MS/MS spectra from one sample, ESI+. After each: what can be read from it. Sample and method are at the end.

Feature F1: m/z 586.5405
57.071 19 C4H9+
71.086 26 C5H11+
81.071 11 C6H9+
83.100 7
85.102 20 C6H13+
95.086 17 C7H11+
109.101 15 C8H13+
313.274 100
314.278 19
341.305 11
551.502 14
What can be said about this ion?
Head-group and chain ions give diacylglycerol: DG 16:0_16:0, C35H68O5, [M+NH4]+. tR 2310 s. CE 30.

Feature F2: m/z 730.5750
55.055 9 C4H7+
57.071 8 C4H9+
67.055 9 C5H7+
69.071 12 C5H9+
81.071 17 C6H9+
83.086 14 C6H11+
95.086 17 C7H11+
97.102 15 C7H13+
109.102 8 C8H13+
121.102 8 C9H13+
123.117 10 C9H15+
135.118 7 C10H15+
265.255 8
294.316 15 C20H40N+
307.300 11 C21H39O+
339.290 100 C21H39O3+
340.294 18
392.293 22 C20H43NO4P+
What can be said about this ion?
Composition C41H81NO7P+; not identified further. Confidence 1.00. tR 2306 s. CE 30.

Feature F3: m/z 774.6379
86.097 6 C5H12N+
124.938 3
125.000 3
167.980 6
184.074 100 C5H15NO4P+
185.077 5
185.992 3
238.752 1
386.116 2
411.246 2
452.550 2
726.911 2
741.562 2
Which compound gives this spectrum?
Level 3: PC O-36:1 | C44H88NO7P | [M+H]+. tR 2295 s. CE 30.

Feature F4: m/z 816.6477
86.097 6 C5H12N+
139.073 7
156.173 3
184.074 100 C5H15NO4P+
189.894 3
301.124 3
474.480 3
693.567 4
What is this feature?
Lipid: PC 38:1 (C46H90NO8P, [M+H]+). tR 2313 s. CE 30.

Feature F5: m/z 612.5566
57.071 23 C4H9+
67.055 10 C5H7+
69.071 15 C5H9+
71.086 18 C5H11+
81.071 17 C6H9+
83.086 19 C6H11+
85.102 12 C6H13+
95.086 26 C7H11+
97.102 16 C7H13+
109.102 16 C8H13+
123.117 8 C9H15+
265.253 7 C18H33O+
313.274 100
314.277 18
339.289 76 C21H39O3+
340.292 15
577.519 27 C37H69O4+ (H2O + NH3 lost)
578.523 10
Annotation?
Lipid: DG 16:0_18:1 (C37H70O5, [M+NH4]+). Double-bond positions are not determined. tR 2317 s. CE 30.

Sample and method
Study organism: Reticulitermes speratus
Instrument: Q Exactive
Sample metadata: tissue: Soldier midgut content; isolate: SMC_MT552; organism: Reticulitermes speratus
